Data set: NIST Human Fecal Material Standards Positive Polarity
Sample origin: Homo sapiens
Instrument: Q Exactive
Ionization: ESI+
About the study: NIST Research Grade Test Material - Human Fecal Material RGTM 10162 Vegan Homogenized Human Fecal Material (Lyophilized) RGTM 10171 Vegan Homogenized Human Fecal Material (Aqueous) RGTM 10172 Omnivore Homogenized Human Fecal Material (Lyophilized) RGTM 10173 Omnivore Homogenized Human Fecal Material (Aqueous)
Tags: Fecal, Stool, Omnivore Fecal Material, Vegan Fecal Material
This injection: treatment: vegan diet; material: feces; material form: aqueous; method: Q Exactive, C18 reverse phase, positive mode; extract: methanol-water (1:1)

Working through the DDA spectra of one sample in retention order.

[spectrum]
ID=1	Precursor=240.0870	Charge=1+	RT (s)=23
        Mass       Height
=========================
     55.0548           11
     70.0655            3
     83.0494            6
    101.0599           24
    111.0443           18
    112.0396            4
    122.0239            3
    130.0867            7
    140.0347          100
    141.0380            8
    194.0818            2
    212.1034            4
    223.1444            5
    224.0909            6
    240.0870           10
C11H14NO5+; most likely C11H13NO5 as [M+H]+. No structure assigned. Class: Pyridines and derivatives.
Peaks:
240.0870 precursor
140.0347 C6H6NO3+
112.0396 C5H6NO2+
111.0443 C6H7O2+
101.0599 C5H9O2+
83.0494 C5H7O+
55.0548 C4H7+

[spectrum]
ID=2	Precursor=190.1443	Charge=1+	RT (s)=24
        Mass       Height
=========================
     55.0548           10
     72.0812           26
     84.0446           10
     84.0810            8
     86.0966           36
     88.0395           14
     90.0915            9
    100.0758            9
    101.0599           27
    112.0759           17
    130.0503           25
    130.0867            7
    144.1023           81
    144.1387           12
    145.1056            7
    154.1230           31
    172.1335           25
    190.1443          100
C9H20NO3+; most likely C9H19NO3 as [M+H]+. No structure assigned.
Peaks:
190.1443 precursor
172.1335 C9H18NO2+ loss of H2O
154.1230 C9H16NO+ loss of 2 H2O
144.1387 C8H18NO+ loss of CH2O2
144.1023 C7H14NO2+ loss of C2H6O
130.0867 C6H12NO2+ loss of C3H8O
112.0759 C6H10NO+ loss of C3H10O2
101.0599 C5H9O2+ loss of C4H11NO
100.0758 C5H10NO+ loss of C4H10O2
90.0915 C4H12NO+
88.0395 C3H6NO2+
86.0966 C5H12N+
84.0810 C5H10N+
84.0446 C4H6NO+
72.0812 C4H10N+
55.0548 C4H7+

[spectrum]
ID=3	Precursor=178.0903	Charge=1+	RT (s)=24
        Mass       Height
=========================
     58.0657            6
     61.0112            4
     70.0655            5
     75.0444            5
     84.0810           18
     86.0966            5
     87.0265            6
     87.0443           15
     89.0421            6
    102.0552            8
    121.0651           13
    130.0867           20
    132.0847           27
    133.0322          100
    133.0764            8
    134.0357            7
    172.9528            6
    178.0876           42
C7H16NO2S+; most likely C7H15NO2S as [M+H]+. No structure assigned. Class: Carboxylic acids and derivatives.
Candidates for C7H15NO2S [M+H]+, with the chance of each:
2-(dimethylamino)-4-methylsulfanylbutanoic acid, CSCCC(C(=O)O)N(C)C 0.35
2-(ethylamino)-4-methylsulfanylbutanoic acid, CCNC(CCSC)C(=O)O 0.06
other 0.59
Peaks:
133.0322 C5H9O2S+ loss of C2H7N
132.0847 C6H14NS+ loss of CH2O2
130.0867 C6H12NO2+ loss of CH4S
102.0552 C4H8NO2+ loss of C3H8S
89.0421 C4H9S+ loss of C3H7NO2
87.0443 C4H7O2+ loss of C3H9NS
87.0265 C4H7S+ loss of C3H9NO2
86.0966 C5H12N+ loss of C2H4O2S
84.0810 C5H10N+ loss of C2H6O2S
75.0444 C3H7O2+
70.0655 C4H8N+
61.0112 C2H5S+
58.0657 C3H8N+

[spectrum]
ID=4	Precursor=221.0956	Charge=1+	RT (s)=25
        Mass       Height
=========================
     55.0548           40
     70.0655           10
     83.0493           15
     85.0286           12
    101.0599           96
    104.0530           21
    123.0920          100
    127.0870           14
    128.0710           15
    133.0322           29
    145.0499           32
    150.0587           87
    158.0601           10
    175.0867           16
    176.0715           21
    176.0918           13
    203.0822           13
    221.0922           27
C8H17N2O3S+; most likely C8H16N2O3S as [M+H]+. No structure assigned. Class: Carboxylic acids and derivatives.
Peaks:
150.0587 C5H12NO2S+ loss of C3H5NO
133.0322 C5H9O2S+ loss of C3H8N2O
128.0710 C6H10NO2+ loss of C2H7NOS
127.0870 C6H11N2O+ loss of C2H6O2S
123.0920 C7H11N2+ loss of CH6O3S
104.0530 C4H10NS+
101.0599 C5H9O2+
85.0286 C4H5O2+
83.0493 C5H7O+
70.0655 C4H8N+
55.0548 C4H7+

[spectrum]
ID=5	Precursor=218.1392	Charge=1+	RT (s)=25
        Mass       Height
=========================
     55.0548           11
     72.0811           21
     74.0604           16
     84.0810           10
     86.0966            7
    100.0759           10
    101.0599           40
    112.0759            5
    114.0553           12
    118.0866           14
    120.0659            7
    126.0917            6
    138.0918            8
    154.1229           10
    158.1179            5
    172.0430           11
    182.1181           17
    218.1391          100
The ion is C10H20NO4+.
Peaks:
218.1391 precursor
182.1181 C10H16NO2+ loss of 2 H2O
158.1179 C8H16NO2+ loss of C2H4O2
154.1229 C9H16NO+ loss of CH2O2 + H2O
138.0918 C8H12NO+ loss of C2H8O3
126.0917 C7H12NO+ loss of C3H8O3
120.0659 C4H10NO3+ loss of C6H10O
118.0866 C5H12NO2+
114.0553 C5H8NO2+
112.0759 C6H10NO+
101.0599 C5H9O2+
100.0759 C5H10NO+
86.0966 C5H12N+
84.0810 C5H10N+
74.0604 C3H8NO+
72.0811 C4H10N+
55.0548 C4H7+

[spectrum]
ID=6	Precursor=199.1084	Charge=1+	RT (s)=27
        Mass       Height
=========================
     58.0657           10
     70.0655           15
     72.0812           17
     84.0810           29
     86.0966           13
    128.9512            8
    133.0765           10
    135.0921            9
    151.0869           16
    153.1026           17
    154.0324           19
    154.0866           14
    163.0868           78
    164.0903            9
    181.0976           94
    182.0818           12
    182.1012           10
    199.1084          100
C9H15N2O3+; most likely C9H14N2O3 as [M+H]+. No structure assigned.
Candidates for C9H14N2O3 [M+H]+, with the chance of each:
2-Methyl-3-(2',3',4'-trihydroxybutyl)pyrazine, Cc1nccnc1CC(O)C(O)CO 0.08
4-(6-methylpyrazin-2-yl)butane-1,2,3-triol, Cc1cncc(CC(O)C(O)CO)n1 0.04
other 0.88
Peaks:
199.1084 precursor
182.0818 C9H12NO3+ loss of NH3
181.0976 C9H13N2O2+ loss of H2O
163.0868 C9H11N2O+ loss of 2 H2O
154.0866 C8H12NO2+ loss of CH3NO
153.1026 C8H13N2O+ loss of CH2O2
151.0869 C8H11N2O+ loss of CH4O2
135.0921 C8H11N2+ loss of CH2O2 + H2O
133.0765 C8H9N2+ loss of CH6O3
86.0966 C5H12N+
84.0810 C5H10N+
72.0812 C4H10N+
70.0655 C4H8N+
58.0657 C3H8N+

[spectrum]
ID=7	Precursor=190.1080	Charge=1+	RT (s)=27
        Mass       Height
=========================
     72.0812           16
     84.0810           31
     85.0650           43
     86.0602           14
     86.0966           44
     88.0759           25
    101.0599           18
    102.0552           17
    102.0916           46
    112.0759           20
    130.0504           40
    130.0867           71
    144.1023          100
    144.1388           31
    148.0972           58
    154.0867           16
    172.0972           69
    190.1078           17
The ion is C8H16NO4+. Class: Carboxylic acids and derivatives.
Peaks:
190.1078 precursor
172.0972 C8H14NO3+ loss of H2O
154.0867 C8H12NO2+ loss of 2 H2O
148.0972 C6H14NO3+ loss of C2H2O
144.1023 C7H14NO2+ loss of CH2O2
130.0867 C6H12NO2+ loss of C2H4O2
130.0504 C5H8NO3+ loss of C3H8O
112.0759 C6H10NO+ loss of C2H6O3
102.0916 C5H12NO+ loss of C3H4O3
102.0552 C4H8NO2+ loss of C4H8O2
101.0599 C5H9O2+ loss of C3H7NO2
88.0759 C4H10NO+
86.0966 C5H12N+
86.0602 C4H8NO+
85.0650 C5H9O+
84.0810 C5H10N+
72.0812 C4H10N+

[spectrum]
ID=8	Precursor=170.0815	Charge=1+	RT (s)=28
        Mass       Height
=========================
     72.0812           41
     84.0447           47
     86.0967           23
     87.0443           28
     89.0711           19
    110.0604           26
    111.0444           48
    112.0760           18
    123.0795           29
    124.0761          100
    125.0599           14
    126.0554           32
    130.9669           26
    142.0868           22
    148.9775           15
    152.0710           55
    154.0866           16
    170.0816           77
Unassigned.

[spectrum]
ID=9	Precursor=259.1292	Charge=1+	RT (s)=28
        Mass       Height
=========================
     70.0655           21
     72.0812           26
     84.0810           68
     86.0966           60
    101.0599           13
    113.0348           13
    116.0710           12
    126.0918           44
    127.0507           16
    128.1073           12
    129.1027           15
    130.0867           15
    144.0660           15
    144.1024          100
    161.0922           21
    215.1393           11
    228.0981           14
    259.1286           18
C11H19N2O5+; most likely C11H18N2O5 as [M+H]+. No structure assigned. Class: Carboxylic acids and derivatives.
Peaks:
259.1286 precursor
215.1393 C10H19N2O3+ loss of CO2
161.0922 C6H13N2O3+ loss of C5H6O2
144.1024 C7H14NO2+
144.0660 C6H10NO3+
130.0867 C6H12NO2+
129.1027 C6H13N2O+
128.1073 C7H14NO+
127.0507 C5H7N2O2+
126.0918 C7H12NO+
116.0710 C5H10NO2+
113.0348 C4H5N2O2+
101.0599 C5H9O2+
86.0966 C5H12N+
84.0810 C5H10N+
72.0812 C4H10N+
70.0655 C4H8N+

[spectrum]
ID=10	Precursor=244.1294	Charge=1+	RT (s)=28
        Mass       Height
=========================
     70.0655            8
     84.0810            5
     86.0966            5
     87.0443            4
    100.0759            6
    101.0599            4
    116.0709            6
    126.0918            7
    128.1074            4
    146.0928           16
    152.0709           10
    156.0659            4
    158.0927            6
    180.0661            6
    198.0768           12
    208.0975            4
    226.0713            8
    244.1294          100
The ion is C10H18N3O4+.
Peaks:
244.1294 precursor
198.0768 C9H12NO4+ loss of CH6N2
180.0661 C9H10NO3+ loss of CH8N2O
158.0927 C6H12N3O2+ loss of C4H6O2
156.0659 C7H10NO3+ loss of C3H8N2O
152.0709 C8H10NO2+ loss of C2H8N2O2
146.0928 C5H12N3O2+ loss of C5H6O2
128.1074 C7H14NO+
126.0918 C7H12NO+
116.0709 C5H10NO2+
101.0599 C5H9O2+
100.0759 C5H10NO+
87.0443 C4H7O2+
86.0966 C5H12N+
84.0810 C5H10N+
70.0655 C4H8N+

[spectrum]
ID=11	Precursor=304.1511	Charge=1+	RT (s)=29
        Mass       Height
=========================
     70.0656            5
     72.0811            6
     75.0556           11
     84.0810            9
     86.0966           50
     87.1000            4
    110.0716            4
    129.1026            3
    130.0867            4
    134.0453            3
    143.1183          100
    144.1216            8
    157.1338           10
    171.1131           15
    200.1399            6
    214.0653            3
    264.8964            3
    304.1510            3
C12H22N3O6+; most likely C12H21N3O6 as [M+H]+. No structure assigned.
Candidates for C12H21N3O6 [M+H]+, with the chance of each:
Gly-Ile-Asp, CCC(C)C(NC(=O)CN)C(=O)NC(CC(=O)O)C(=O)O 0.10
Gly-Leu-Asp, CC(C)CC(NC(=O)CN)C(=O)NC(CC(=O)O)C(=O)O 0.06
other 0.84
Peaks:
304.1510 precursor
200.1399 C9H18N3O2+
171.1131 C8H15N2O2+
157.1338 C8H17N2O+
143.1183 C7H15N2O+
130.0867 C6H12NO2+
110.0716 C5H8N3+
86.0966 C5H12N+
84.0810 C5H10N+
75.0556 C2H7N2O+
72.0811 C4H10N+
70.0656 C4H8N+

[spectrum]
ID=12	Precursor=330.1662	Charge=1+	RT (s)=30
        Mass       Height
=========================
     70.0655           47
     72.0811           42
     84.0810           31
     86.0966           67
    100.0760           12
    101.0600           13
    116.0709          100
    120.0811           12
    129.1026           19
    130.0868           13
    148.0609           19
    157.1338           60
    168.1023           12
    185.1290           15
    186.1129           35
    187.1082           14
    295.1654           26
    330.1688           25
C14H24N3O6+; most likely C14H23N3O6 as [M+H]+. No structure assigned.
Candidates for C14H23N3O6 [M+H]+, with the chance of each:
Asp-Val-Pro, CC(C)C(NC(=O)C(N)CC(=O)O)C(=O)N1CCCC1C(=O)O 0.15
Val-Asp-Pro, CC(C)C(N)C(=O)NC(CC(=O)O)C(=O)N1CCCC1C(=O)O 0.07
other 0.78
Peaks:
330.1688 precursor
187.1082 C8H15N2O3+
186.1129 C9H16NO3+
185.1290 C9H17N2O2+
168.1023 C9H14NO2+
157.1338 C8H17N2O+
148.0609 C5H10NO4+
130.0868 C6H12NO2+
129.1026 C6H13N2O+
120.0811 C8H10N+
116.0709 C5H10NO2+
101.0600 C5H9O2+
100.0760 C5H10NO+
86.0966 C5H12N+
84.0810 C5H10N+
72.0811 C4H10N+
70.0655 C4H8N+

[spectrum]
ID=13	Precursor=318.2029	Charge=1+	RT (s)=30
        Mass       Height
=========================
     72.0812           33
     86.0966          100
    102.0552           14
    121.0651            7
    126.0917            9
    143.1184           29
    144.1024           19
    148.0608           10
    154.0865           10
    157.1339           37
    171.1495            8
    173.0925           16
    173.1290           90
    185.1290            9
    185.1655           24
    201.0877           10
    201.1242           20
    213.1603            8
C14H28N3O5+; most likely C14H27N3O5 as [M+H]+. No structure assigned. Class: Polypeptides.
Peaks:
213.1603 C11H21N2O2+
201.1242 C9H17N2O3+
201.0877 C8H13N2O4+
185.1655 C10H21N2O+
185.1290 C9H17N2O2+
173.1290 C8H17N2O2+
173.0925 C7H13N2O3+
171.1495 C9H19N2O+
157.1339 C8H17N2O+
154.0865 C8H12NO2+
148.0608 C5H10NO4+
144.1024 C7H14NO2+
143.1184 C7H15N2O+
126.0917 C7H12NO+
121.0651 C8H9O+
102.0552 C4H8NO2+
86.0966 C5H12N+
72.0812 C4H10N+

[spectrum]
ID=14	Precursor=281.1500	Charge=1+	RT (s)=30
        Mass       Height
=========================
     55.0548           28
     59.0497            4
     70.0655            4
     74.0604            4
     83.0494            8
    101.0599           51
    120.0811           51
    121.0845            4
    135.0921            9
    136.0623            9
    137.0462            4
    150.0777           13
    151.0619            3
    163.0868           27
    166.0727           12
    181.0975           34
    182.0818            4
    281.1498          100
Best ion formula, uncertain: C14H21N2O4+. This ion alone may not settle the call.
Peaks:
281.1498 precursor
182.0818 C9H12NO3+ loss of C5H9NO
181.0975 C9H13N2O2+
163.0868 C9H11N2O+
135.0921 C8H11N2+
120.0811 C8H10N+
101.0599 C5H9O2+
83.0494 C5H7O+
74.0604 C3H8NO+
70.0655 C4H8N+
59.0497 C3H7O+
55.0548 C4H7+

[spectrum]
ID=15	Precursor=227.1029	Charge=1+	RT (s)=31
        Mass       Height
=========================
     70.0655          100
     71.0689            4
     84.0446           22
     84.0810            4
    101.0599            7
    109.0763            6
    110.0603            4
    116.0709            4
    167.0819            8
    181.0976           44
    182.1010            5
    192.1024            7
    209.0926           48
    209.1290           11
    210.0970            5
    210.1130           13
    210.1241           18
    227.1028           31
The ion is C10H15N2O4+. Class: Carboxylic acids and derivatives.
Peaks:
227.1028 precursor
209.0926 C10H13N2O3+ loss of H2O
181.0976 C9H13N2O2+ loss of CH2O2
167.0819 C8H11N2O2+ loss of C2H4O2
116.0709 C5H10NO2+
110.0603 C6H8NO+
109.0763 C6H9N2+
101.0599 C5H9O2+
84.0810 C5H10N+
84.0446 C4H6NO+
70.0655 C4H8N+

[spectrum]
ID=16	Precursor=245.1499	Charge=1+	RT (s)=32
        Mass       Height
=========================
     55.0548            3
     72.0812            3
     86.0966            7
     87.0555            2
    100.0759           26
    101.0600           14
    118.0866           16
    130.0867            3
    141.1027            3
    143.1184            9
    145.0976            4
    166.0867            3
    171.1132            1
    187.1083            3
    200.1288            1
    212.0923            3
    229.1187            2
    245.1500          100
The ion is C11H21N2O4+.
Peaks:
245.1500 precursor
229.1187 C10H17N2O4+ loss of CH4
200.1288 C10H18NO3+ loss of CH3NO
187.1083 C8H15N2O3+ loss of C3H6O
171.1132 C8H15N2O2+ loss of C3H6O2
166.0867 C9H12NO2+ loss of C2H9NO2
145.0976 C6H13N2O2+
143.1184 C7H15N2O+
141.1027 C7H13N2O+
130.0867 C6H12NO2+
118.0866 C5H12NO2+
101.0600 C5H9O2+
100.0759 C5H10NO+
87.0555 C3H7N2O+
86.0966 C5H12N+
72.0812 C4H10N+
55.0548 C4H7+

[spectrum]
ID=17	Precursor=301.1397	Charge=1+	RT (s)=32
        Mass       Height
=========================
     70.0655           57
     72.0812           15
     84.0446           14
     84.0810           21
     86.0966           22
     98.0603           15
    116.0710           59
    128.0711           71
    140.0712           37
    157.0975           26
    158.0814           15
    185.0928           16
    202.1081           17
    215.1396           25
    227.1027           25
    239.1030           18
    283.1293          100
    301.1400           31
C13H21N2O6+; most likely C13H20N2O6 as [M+H]+. No structure assigned.
Peaks:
301.1400 precursor
283.1293 C13H19N2O5+ loss of H2O
239.1030 C11H15N2O4+ loss of C2H6O2
227.1027 C10H15N2O4+ loss of C3H6O2
215.1396 C10H19N2O3+ loss of C3H2O3
202.1081 C9H16NO4+ loss of C4H5NO2
185.0928 C8H13N2O3+
158.0814 C7H12NO3+
157.0975 C7H13N2O2+
140.0712 C7H10NO2+
128.0711 C6H10NO2+
116.0710 C5H10NO2+
98.0603 C5H8NO+
86.0966 C5H12N+
84.0810 C5H10N+
84.0446 C4H6NO+
72.0812 C4H10N+
70.0655 C4H8N+

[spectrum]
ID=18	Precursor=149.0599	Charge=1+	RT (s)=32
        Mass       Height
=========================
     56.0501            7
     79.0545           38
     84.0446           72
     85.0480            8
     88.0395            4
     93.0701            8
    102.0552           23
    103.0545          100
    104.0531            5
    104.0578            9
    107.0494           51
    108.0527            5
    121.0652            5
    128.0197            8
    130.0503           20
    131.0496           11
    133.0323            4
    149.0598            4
C9H9O2+; most likely C9H8O2 as [M+H]+. No structure assigned.
Peaks:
149.0598 precursor
131.0496 C9H7O+ loss of H2O
121.0652 C8H9O+ loss of CO
107.0494 C7H7O+ loss of C2H2O
103.0545 C8H7+ loss of CH2O2
93.0701 C7H9+ loss of C2O2
79.0545 C6H7+ loss of C3H2O2

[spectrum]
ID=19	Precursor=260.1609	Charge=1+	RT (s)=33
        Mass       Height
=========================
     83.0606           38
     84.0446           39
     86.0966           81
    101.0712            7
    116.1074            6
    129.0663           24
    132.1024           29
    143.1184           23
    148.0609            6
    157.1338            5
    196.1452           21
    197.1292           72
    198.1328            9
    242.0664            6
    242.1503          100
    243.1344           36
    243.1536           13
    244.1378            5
C11H22N3O4+; most likely C11H21N3O4 as [M+H]+. No structure assigned. Class: Carboxylic acids and derivatives.
Candidates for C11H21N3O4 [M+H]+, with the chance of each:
Gln-Ile, CCC(C)C(NC(=O)C(N)CCC(N)=O)C(=O)O 0.10
Gln-Leu, CC(C)CC(NC(=O)C(N)CCC(N)=O)C(=O)O 0.06
other 0.84
Peaks:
243.1344 C11H19N2O4+ loss of NH3
242.1503 C11H20N3O3+ loss of H2O
197.1292 C10H17N2O2+ loss of CH5NO2
196.1452 C10H18N3O+ loss of CH2O2 + H2O
157.1338 C8H17N2O+
148.0609 C5H10NO4+
143.1184 C7H15N2O+
132.1024 C6H14NO2+
129.0663 C5H9N2O2+
116.1074 C6H14NO+
101.0712 C4H9N2O+
86.0966 C5H12N+
84.0446 C4H6NO+
83.0606 C4H7N2+

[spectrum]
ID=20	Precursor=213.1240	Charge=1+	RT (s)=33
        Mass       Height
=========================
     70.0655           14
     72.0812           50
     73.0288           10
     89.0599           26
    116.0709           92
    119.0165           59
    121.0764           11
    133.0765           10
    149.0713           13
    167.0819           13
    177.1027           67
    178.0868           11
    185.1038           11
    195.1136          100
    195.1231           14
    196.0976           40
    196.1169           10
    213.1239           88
C10H17N2O3+; most likely C10H16N2O3 as [M+H]+. No structure assigned.
Candidates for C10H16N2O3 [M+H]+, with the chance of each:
OCCc1cnc(CCO)c(CCO)n1 (in silico) 0.16
other 0.84
Peaks:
213.1239 precursor
196.0976 C10H14NO3+ loss of NH3
195.1136 C10H15N2O2+ loss of H2O
178.0868 C10H12NO2+ loss of H2O + NH3
177.1027 C10H13N2O+ loss of 2 H2O
167.0819 C8H11N2O2+ loss of C2H6O
149.0713 C8H9N2O+ loss of C2H8O2
133.0765 C8H9N2+ loss of C2H8O3
121.0764 C7H9N2+ loss of C3H8O3
116.0709 C5H10NO2+ loss of C5H7NO
89.0599 C4H9O2+
73.0288 C3H5O2+
72.0812 C4H10N+
70.0655 C4H8N+

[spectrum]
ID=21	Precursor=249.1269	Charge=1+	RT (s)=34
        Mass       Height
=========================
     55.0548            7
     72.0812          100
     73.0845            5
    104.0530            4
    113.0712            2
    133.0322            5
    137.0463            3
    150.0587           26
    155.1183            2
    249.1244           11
C10H20N2O3S, [M+H]+, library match (level 2). SMILES CSCCC(NC(=O)C(N)C(C)C)C(=O)O.
Peaks:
155.1183 C8H15N2O+ loss of C2H6O2S
150.0587 C5H12NO2S+ loss of C5H9NO
133.0322 C5H9O2S+
104.0530 C4H10NS+
72.0812 C4H10N+ valine immonium
55.0548 C4H7+

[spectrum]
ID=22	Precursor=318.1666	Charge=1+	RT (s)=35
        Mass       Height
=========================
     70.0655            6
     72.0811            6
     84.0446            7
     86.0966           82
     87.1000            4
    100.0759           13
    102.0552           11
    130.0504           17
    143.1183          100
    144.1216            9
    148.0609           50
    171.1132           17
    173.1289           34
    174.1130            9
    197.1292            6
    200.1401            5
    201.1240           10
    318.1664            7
C13H24N3O6+; most likely C13H23N3O6 as [M+H]+. No structure assigned.
Peaks:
318.1664 precursor
201.1240 C9H17N2O3+
200.1401 C9H18N3O2+
197.1292 C10H17N2O2+
174.1130 C8H16NO3+
173.1289 C8H17N2O2+
171.1132 C8H15N2O2+
148.0609 C5H10NO4+
143.1183 C7H15N2O+
130.0504 C5H8NO3+
102.0552 C4H8NO2+
100.0759 C5H10NO+
86.0966 C5H12N+
84.0446 C4H6NO+
72.0811 C4H10N+
70.0655 C4H8N+

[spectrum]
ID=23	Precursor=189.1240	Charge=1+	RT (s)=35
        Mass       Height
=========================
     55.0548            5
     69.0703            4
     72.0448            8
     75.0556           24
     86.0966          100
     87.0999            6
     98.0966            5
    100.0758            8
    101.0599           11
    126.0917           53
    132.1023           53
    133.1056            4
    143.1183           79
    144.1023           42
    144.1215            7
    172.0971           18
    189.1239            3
C8H17N2O3+; most likely C8H16N2O3 as [M+H]+. No structure assigned.
Candidates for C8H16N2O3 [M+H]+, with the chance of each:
Gly-Ile, CCC(C)C(NC(=O)CN)C(=O)O 0.21
Gly-Leu, CC(C)CC(NC(=O)CN)C(=O)O 0.04
other 0.75
Peaks:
189.1239 precursor
172.0971 C8H14NO3+ loss of NH3
144.1023 C7H14NO2+ loss of CH3NO
143.1183 C7H15N2O+ loss of CH2O2
132.1023 C6H14NO2+ loss of C2H3NO
126.0917 C7H12NO+ loss of CH5NO2
101.0599 C5H9O2+ loss of C3H8N2O
100.0758 C5H10NO+ loss of C3H7NO2
98.0966 C6H12N+ loss of C2H5NO3
86.0966 C5H12N+
75.0556 C2H7N2O+
72.0448 C3H6NO+
69.0703 C5H9+
55.0548 C4H7+

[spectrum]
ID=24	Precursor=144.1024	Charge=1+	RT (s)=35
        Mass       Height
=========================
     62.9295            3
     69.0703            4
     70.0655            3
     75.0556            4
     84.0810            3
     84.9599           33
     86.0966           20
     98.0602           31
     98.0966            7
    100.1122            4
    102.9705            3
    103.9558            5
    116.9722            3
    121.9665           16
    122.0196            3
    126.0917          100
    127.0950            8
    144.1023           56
The ion is C7H14NO2+.
Peaks:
144.1023 precursor
126.0917 C7H12NO+ loss of H2O
98.0966 C6H12N+ loss of CH2O2
98.0602 C5H8NO+ loss of C2H6O
86.0966 C5H12N+ loss of C2H2O2

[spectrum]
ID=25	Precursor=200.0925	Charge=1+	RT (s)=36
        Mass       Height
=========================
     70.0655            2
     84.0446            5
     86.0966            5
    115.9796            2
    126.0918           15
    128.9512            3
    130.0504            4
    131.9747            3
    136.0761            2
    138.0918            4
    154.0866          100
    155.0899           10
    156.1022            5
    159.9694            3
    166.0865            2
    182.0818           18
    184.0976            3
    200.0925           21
Best ion formula, uncertain: C9H14NO4+.
Peaks:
200.0925 precursor
182.0818 C9H12NO3+ loss of H2O
156.1022 C8H14NO2+ loss of CO2
154.0866 C8H12NO2+ loss of CH2O2
138.0918 C8H12NO+ loss of CH2O3
126.0918 C7H12NO+ loss of C2H2O3
86.0966 C5H12N+
84.0446 C4H6NO+

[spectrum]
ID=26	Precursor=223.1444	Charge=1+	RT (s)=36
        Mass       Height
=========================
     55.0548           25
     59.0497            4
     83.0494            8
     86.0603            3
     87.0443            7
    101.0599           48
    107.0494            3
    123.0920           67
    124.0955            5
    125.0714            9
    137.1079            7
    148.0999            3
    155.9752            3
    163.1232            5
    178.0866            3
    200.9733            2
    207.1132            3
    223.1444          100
The ion is C12H19N2O2+.
Peaks:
223.1444 precursor
207.1132 C11H15N2O2+ loss of CH4
178.0866 C10H12NO2+ loss of C2H7N
163.1232 C10H15N2+ loss of C2H4O2
137.1079 C8H13N2+ loss of C4H6O2
125.0714 C6H9N2O+ loss of C6H10O
123.0920 C7H11N2+
107.0494 C7H7O+
101.0599 C5H9O2+
87.0443 C4H7O2+
86.0603 C4H8NO+
83.0494 C5H7O+
59.0497 C3H7O+
55.0548 C4H7+

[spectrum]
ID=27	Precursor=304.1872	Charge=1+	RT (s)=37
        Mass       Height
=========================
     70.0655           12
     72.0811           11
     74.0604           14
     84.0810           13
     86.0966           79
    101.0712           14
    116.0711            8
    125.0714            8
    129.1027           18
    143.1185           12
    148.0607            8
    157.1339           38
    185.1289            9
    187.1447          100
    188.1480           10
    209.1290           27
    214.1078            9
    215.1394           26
C13H26N3O5+; most likely C13H25N3O5 as [M+H]+. No structure assigned. Class: Polypeptides.
Candidates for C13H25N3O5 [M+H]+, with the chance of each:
Ile-Ala-Thr, CCC(C)C(N)C(=O)NC(C)C(=O)NC(C(=O)O)C(C)O 0.23
Leu-Ala-Thr, CC(C)CC(N)C(=O)NC(C)C(=O)NC(C(=O)O)C(C)O 0.06
other 0.71
Peaks:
215.1394 C10H19N2O3+ loss of C3H7NO2
214.1078 C10H16NO4+ loss of C3H10N2O
209.1290 C11H17N2O2+ loss of C2H9NO3
187.1447 C9H19N2O2+
185.1289 C9H17N2O2+
157.1339 C8H17N2O+
148.0607 C5H10NO4+
143.1185 C7H15N2O+
129.1027 C6H13N2O+
125.0714 C6H9N2O+
116.0711 C5H10NO2+
101.0712 C4H9N2O+
86.0966 C5H12N+
84.0810 C5H10N+
74.0604 C3H8NO+
72.0811 C4H10N+
70.0655 C4H8N+

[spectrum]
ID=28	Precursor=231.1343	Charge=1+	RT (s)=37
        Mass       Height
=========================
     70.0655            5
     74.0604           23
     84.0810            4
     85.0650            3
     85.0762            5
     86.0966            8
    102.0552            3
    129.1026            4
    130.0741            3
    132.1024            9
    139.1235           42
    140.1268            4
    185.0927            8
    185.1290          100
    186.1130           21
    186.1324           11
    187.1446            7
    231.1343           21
C10H19N2O4+; most likely C10H18N2O4 as [M+H]+. No structure assigned. Class: Carboxylic acids and derivatives.
Candidates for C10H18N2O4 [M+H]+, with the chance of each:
CC(C)C(NN1CCCC1C(=O)O)C(=O)O 0.11
other 0.89
Peaks:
231.1343 precursor
187.1446 C9H19N2O2+ loss of CO2
186.1130 C9H16NO3+ loss of CH3NO
185.1290 C9H17N2O2+ loss of CH2O2
185.0927 C8H13N2O3+ loss of C2H6O
139.1235 C8H15N2+ loss of C2H4O4
132.1024 C6H14NO2+ loss of C4H5NO2
86.0966 C5H12N+
85.0762 C4H9N2+
84.0810 C5H10N+
74.0604 C3H8NO+
70.0655 C4H8N+

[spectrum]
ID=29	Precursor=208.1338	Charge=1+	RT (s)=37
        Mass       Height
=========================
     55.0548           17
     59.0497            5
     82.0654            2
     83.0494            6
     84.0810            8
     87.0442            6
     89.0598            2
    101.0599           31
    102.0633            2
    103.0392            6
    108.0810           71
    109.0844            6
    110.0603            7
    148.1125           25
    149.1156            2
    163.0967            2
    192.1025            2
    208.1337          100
The ion is C12H18NO2+.
Peaks:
208.1337 precursor
148.1125 C10H14N+ loss of C2H4O2
110.0603 C6H8NO+ loss of C6H10O
108.0810 C7H10N+
101.0599 C5H9O2+
87.0442 C4H7O2+
84.0810 C5H10N+
83.0494 C5H7O+
59.0497 C3H7O+
55.0548 C4H7+
